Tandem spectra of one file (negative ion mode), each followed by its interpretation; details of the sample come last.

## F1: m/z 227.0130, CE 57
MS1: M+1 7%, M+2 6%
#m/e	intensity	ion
56.979	387	C2HS-
57.975	398	CNS-
68.013	54	C3H2NO-
95.024	134	C4H3N2O-
102.001	225	C3H4NOS-
126.001	1000	C5H4NOS-
140.003	64
141.012	54	C5H5N2OS-
183.023	113	C7H7N2O2S-
227.014	237	precursor
What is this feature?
C8H7N2O4S-; most likely C8H8N2O4S as [M-H]-. No structure assigned. RT = 0.7 min

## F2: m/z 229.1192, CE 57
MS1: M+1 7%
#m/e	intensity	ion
88.040	523	C3H6NO2-
130.087	193	C6H12NO2-
140.070	87	C7H10NO2-
140.107	80	C8H14NO-
153.845	66
157.134	562	C8H17N2O-
161.002	54
185.129	118	C9H17N2O2-
222.143	64
229.119	1000	precursor
Best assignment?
C10H17N2O4-; most likely C10H18N2O4 as [M-H]-. No structure assigned. RT = 0.8 min.
Chance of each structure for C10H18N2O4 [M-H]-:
  2-[(2-formamido-4-methylpentanoyl)amino]propanoic acid, CC(C)CC(NC=O)C(=O)NC(C)C(=O)O (0.30)
  CCC(C)C(NC=O)C(=O)NC(C)C(=O)O (in silico) (0.08)
  something else (0.62)

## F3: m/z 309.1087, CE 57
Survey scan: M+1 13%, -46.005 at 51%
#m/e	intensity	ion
80.964	197
99.019	148	C3H3N2O2-
113.035	274	C4H5N2O2-
119.049	197	C8H7O-
219.077	563	C11H11N2O3-
241.119	706
263.101	1000	C13H15N2O4-
What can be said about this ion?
Composition C14H17N2O6-; not identified further. RT = 0.9 min

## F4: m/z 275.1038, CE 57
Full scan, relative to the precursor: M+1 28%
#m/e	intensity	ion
71.013	99	C3H3O2-
89.893	70
117.018	102	C4H5O4-
124.027	194
188.107	83	C12H14NO-
203.081	96	C11H11N2O2-
215.082	177	C12H11N2O2-
231.113	221	C13H15N2O2-
240.756	68
275.104	1000	precursor
Identity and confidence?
Composition C14H15N2O4-; not identified further. RT = 1.0 min

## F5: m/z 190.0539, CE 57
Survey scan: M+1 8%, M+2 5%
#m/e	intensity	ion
84.045	314	C4H6NO-
98.060	189	C5H8NO-
112.039	98	C5H6NO2-
142.050	717	C6H8NO3-
146.072	34
148.043	1000	C5H10NO2S-
190.054	723	precursor
Which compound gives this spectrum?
C7H13NO3S, seen as [M-H]-. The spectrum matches N-acetyl-dl-methionine, CSCCC(N=C(C)O)C(=O)O (MSI level 2). Class: Organic acids and derivatives > Carboxylic acids and derivatives. RT = 0.8 min

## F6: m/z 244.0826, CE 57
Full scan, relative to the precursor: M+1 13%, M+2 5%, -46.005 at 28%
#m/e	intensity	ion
71.013	133	C3H3O2-
99.925	260
113.128	75
128.071	594	C6H10NO2-
156.103	257	C8H14NO2-
200.093	1000	C9H14NO4-
244.082	489	precursor
Best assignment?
Ion formula probably C10H14NO6-. RT = 0.9 min

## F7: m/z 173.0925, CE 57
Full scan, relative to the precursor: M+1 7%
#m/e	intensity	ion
128.964	32
130.087	1000	C6H12NO2-
Identity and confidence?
C7H13N2O3-; most likely C7H14N2O3 as [M-H]-. No structure assigned. Class: Carboxylic acids and derivatives. RT = 1.0 min.
Chance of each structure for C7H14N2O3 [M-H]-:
  CC(C)CC(NC(N)=O)C(=O)O (0.19)
  2-(carbamoylamino)-3-methylpentanoic acid, CCC(C)C(NC(N)=O)C(=O)O (0.15)
  something else (0.66)

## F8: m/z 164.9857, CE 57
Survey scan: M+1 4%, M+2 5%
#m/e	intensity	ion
79.957	56
80.964	1000	HO3S-
164.986	246	precursor
Which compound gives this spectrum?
C4H5O5S-; most likely C4H6O5S as [M-H]-. No structure assigned. RT = 0.9 min.
Chance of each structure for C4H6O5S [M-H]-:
  5-oxooxolane-3-sulfonic acid, O=C1CC(S(=O)(=O)O)CO1 (0.20)
  5-oxooxolane-2-sulfonic acid, O=C1CCC(S(=O)(=O)O)O1 (0.10)
  2-oxooxolane-3-sulfonic acid, O=C1OCCC1S(=O)(=O)O (0.04)
  something else (0.66)

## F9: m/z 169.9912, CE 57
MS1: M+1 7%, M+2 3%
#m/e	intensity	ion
56.979	414	C2HS-
57.975	375	CNS-
126.001	1000	C5H4NOS-
Identity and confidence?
C6H4NO3S-; most likely C6H5NO3S as [M-H]-. No structure assigned. RT = 0.8 min.
Chance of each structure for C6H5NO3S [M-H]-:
  2-acetyl-1,3-thiazole-4-carboxylic acid, CC(=O)c1nc(C(=O)O)cs1 (0.23)
  5-acetyl-1,3-thiazole-2-carboxylic acid, CC(=O)c1cnc(C(=O)O)s1 (0.04)
  2-acetyl-1,3-thiazole-5-carboxylic acid, CC(=O)c1ncc(C(=O)O)s1 (0.03)
  something else (0.70)

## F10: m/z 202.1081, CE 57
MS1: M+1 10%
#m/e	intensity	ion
99.925	85
114.092	43	C6H12NO-
130.087	159	C6H12NO2-
140.108	22	C8H14NO-
158.061	39
158.118	183	C8H16NO2-
202.108	1000	precursor
Annotation?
C9H16NO4-; most likely C9H17NO4 as [M-H]-. No structure assigned. Class: Carboxylic acids and derivatives. RT = 0.7 min

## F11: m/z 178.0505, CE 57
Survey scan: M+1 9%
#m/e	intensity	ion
73.043	76
132.083	82
134.060	684	C8H8NO-
178.050	1000	precursor
Best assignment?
C9H8NO3-; most likely C9H9NO3 as [M-H]-. No structure assigned. RT = 0.8 min.
Chance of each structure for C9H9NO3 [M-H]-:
  4-Acetamidobenzoic acid, CC(=O)Nc1ccc(C(=O)O)cc1 (0.36)
  Hippuric acid, O=C(O)CNC(=O)c1ccccc1 (0.04)
  something else (0.60)

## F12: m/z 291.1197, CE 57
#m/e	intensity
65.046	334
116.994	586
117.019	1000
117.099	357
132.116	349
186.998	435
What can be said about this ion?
Unassigned. RT = 1.0 min

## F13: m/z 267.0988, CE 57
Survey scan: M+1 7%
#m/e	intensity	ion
66.034	359	C4H4N-
95.987	126
109.040	527	C5H5N2O-
179.119	784	C10H15N2O-
223.109	1000	C11H15N2O3-
267.098	365	precursor
Best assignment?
Composition C12H15N2O5-; not identified further. Class: Carboxylic acids and derivatives. RT = 0.8 min

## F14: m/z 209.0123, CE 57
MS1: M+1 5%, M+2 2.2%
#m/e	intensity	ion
80.964	1000	HO3S-
209.012	238	precursor
Which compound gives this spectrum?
C6H9O6S-; most likely C6H10O6S as [M-H]-. No structure assigned. RT = 0.8 min

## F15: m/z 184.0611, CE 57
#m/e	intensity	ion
72.095	48
74.023	149	C2H4NO2-
84.044	210	C4H6NO-
112.076	1000	C6H10NO-
118.934	58
125.856	44
139.092	97
140.070	85	C7H10NO2-
140.095	799
184.061	289	precursor
Best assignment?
Composition C8H10NO4-; not identified further. Class: Carboxylic acids and derivatives. RT = 0.7 min

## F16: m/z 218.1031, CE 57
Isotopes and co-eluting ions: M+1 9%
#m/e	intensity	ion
71.013	135	C3H3O2-
71.049	222	C4H7O-
88.039	1000	C3H6NO2-
99.044	57	C5H7O2-
116.071	30	C5H10NO2-
146.082	530	C6H12NO3-
218.103	583	precursor
What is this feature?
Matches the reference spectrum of pantothenic acid. Formula C9H17NO5, ion [M-H]-, structure CC(C)(CO)C(O)C(=O)NCCC(=O)O. Belongs to Organic oxygen compounds / Organooxygen compounds. RT = 1.0 min

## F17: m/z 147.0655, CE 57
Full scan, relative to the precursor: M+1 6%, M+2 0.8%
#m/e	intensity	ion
50.042	51
57.033	128	C3H5O-
71.049	677	C4H7O-
73.028	62	C3H5O2-
83.048	50	C5H7O-
85.029	704	C4H5O2-
101.024	285	C4H5O3-
101.060	74	C5H9O2-
103.039	212	C4H7O3-
147.066	1000	precursor
What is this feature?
Composition C6H11O4-; not identified further. RT = 0.9 min

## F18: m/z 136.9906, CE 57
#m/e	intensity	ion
64.969	68	HO2S-
73.029	45	C3H5O2-
79.956	1000
136.991	470	precursor
Which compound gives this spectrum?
C3H5O4S-; most likely C3H6O4S as [M-H]-. No structure assigned. RT = 0.9 min.
Chance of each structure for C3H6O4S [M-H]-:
  2-oxopropane-1-sulfonic acid, CC(=O)CS(=O)(=O)O (0.12)
  oxiran-2-ylmethanesulfonic acid, O=S(=O)(O)CC1CO1 (0.04)
  something else (0.84)

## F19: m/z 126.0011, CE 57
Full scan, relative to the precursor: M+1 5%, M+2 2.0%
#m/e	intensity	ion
56.061	35
56.980	1000	C2HS-
57.975	687	CNS-
62.067	34
83.991	52	C3H2NS-
120.980	40
126.002	98	precursor
What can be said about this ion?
Composition C5H4NOS-; not identified further. RT = 0.8 min

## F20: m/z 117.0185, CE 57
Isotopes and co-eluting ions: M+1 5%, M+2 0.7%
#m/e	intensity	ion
73.029	1000	C3H5O2-
99.008	87	C4H3O3-
117.018	234	precursor
Best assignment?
C4H5O4-; most likely C4H6O4 as [M-H]-. No structure assigned. RT = 1.0 min.
Chance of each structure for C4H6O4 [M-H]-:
  Succinic acid, O=C(O)CCC(=O)O (0.48)
  Methylmalonic acid, CC(C(=O)O)C(=O)O (0.04)
  something else (0.48)

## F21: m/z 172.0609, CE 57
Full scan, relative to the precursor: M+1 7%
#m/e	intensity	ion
58.029	708	C2H4NO-
84.045	762	C4H6NO-
86.060	901	C4H8NO-
99.925	679
127.997	488	C4H2NO4-
128.071	796	C6H10NO2-
130.050	349	C5H8NO3-
130.087	800
154.050	320	C7H8NO3-
172.061	1000	precursor
What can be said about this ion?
Composition C7H10NO4-; not identified further. RT = 0.8 min

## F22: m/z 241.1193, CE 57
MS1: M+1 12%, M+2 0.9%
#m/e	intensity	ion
59.013	25	C2H3O2-
71.013	68	C3H3O2-
111.019	46	C4H3N2O2-
124.027	45
154.123	25	C9H16NO-
155.082	26	C7H11N2O2-
169.098	99	C8H13N2O2-
181.097	139	C9H13N2O2-
197.129	188	C10H17N2O2-
241.119	1000	precursor
Best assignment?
Composition C11H17N2O4-; not identified further. RT = 0.9 min

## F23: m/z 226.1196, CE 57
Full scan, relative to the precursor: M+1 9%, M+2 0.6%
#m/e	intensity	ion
96.008	68	C4H2NO2-
98.024	114	C4H4NO2-
110.011	52
111.019	102	C4H3N2O2-
129.103	72	C6H13N2O-
165.103	125	C9H13N2O-
167.082	270	C8H11N2O2-
183.113	141	C9H15N2O2-
208.109	184	C10H14N3O2-
226.120	1000	precursor
What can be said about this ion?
C10H16N3O3-; most likely C10H17N3O3 as [M-H]-. No structure assigned. Class: Carboxylic acids and derivatives. RT = 0.9 min.
Chance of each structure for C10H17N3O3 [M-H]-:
  CC(C)CC1NC(=O)C(CC(N)=O)NC1=O (0.44)
  Cordycedipeptide A, CCC(C)C1NC(=O)C(CC(N)=O)NC1=O (0.21)
  something else (0.35)

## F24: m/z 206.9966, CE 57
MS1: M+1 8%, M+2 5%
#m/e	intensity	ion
79.956	117
80.964	1000	HO3S-
206.996	456	precursor
What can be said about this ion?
C6H7O6S-; most likely C6H8O6S as [M-H]-. No structure assigned. RT = 0.9 min.
Chance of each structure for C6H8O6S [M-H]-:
  hydroxy-[5-(hydroxymethyl)furan-2-yl]methanesulfonic acid, O=S(=O)(O)C(O)c1ccc(CO)o1 (0.31)
  2-(2,5-dioxooxolan-3-yl)ethanesulfonic acid, O=C1CC(CCS(=O)(=O)O)C(=O)O1 (0.05)
  (4-methyl-2,5-dioxooxolan-3-yl)methanesulfonic acid, CC1C(=O)OC(=O)C1CS(=O)(=O)O (0.05)
  4.5-Dimethyl-3-hydroxy-2,5-dihydrofuran-2-one sulfate, CC1=C(OS(=O)(=O)O)C(=O)OC1C (0.03)
  something else (0.56)

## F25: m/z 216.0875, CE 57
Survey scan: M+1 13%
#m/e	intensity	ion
55.054	127	C4H7-
60.060	106
130.087	140	C6H12NO2-
142.086	179	C7H12NO2-
154.086	1000	C8H12NO2-
172.097	629	C8H14NO3-
216.088	229	precursor
What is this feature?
C9H14NO5-; most likely C9H15NO5 as [M-H]-. No structure assigned. RT = 0.8 min

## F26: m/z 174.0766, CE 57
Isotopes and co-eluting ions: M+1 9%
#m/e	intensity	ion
84.045	501	C4H6NO-
86.060	84	C4H8NO-
88.040	729	C3H6NO2-
102.055	106	C4H8NO2-
102.854	59
130.086	160	C6H12NO2-
156.066	187	C7H10NO3-
174.077	1000	precursor
What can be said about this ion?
Composition C7H12NO4-; not identified further. Class: Carboxylic acids and derivatives. RT = 0.8 min

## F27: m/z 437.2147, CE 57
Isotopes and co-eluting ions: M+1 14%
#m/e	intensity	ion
88.039	699	C3H6NO2-
146.081	557	C6H12NO3-
190.036	449	C6H8NO6-
218.103	1000	C9H16NO5-
389.063	431
Annotation?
Composition C18H33N2O10-; not identified further. Class: Organooxygen compounds. Another ion of the same compound would help confirm this. RT = 1.0 min

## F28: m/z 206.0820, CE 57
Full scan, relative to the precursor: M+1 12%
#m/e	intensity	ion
58.029	259	C2H4NO-
70.029	124	C3H4NO-
72.008	48	C2H2NO2-
86.024	39
91.054	76	C7H7-
103.919	69
147.044	375	C9H7O2-
162.018	41
164.071	1000	C9H10NO2-
206.082	780	precursor
What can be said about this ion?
C11H13NO3, seen as [M-H]-. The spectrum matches N-acetylphenylalanine, CC(=O)NC(Cc1ccccc1)C(=O)O (MSI level 2). (Organic acids and derivatives > Carboxylic acids and derivatives). RT = 0.7 min

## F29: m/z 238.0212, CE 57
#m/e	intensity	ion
59.932	33
63.944	404
69.037	40
78.967	1000	CH3S2-
102.116	39
114.055	69	C5H8NO2-
138.897	44
146.028	103	C5H8NO2S-
230.780	39
Which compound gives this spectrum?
C7H12NO4S2-; most likely C7H13NO4S2 as [M-H]-. No structure assigned. Class: Carboxylic acids and derivatives. RT = 1.0 min.
Chance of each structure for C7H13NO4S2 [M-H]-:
  CSSCC(NC(=O)C(C)O)C(=O)O (in silico) (0.08)
  CSSCC(NC(C)C(=O)O)C(=O)O (in silico) (0.07)
  something else (0.85)

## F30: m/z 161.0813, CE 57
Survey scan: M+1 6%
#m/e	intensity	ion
59.013	281	C2H3O2-
71.049	349	C4H7O-
85.029	145	C4H5O2-
85.065	106	C5H9O-
87.008	614	C3H3O3-
99.044	654	C5H7O2-
115.040	318	C5H7O3-
116.928	109
117.055	302	C5H9O3-
161.081	1000	precursor
Which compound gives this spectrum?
Composition C7H13O4-; not identified further. RT = 0.8 min

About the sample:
Acquired on: Thermo Q Exactive HF hybrid Orbitrap
Treatment: Milnacipranhydrochloride
Material: bacterial growth medium
Medium: Brain Heart Infusion
Dose: 20 µM
Run type: medium control
Sample: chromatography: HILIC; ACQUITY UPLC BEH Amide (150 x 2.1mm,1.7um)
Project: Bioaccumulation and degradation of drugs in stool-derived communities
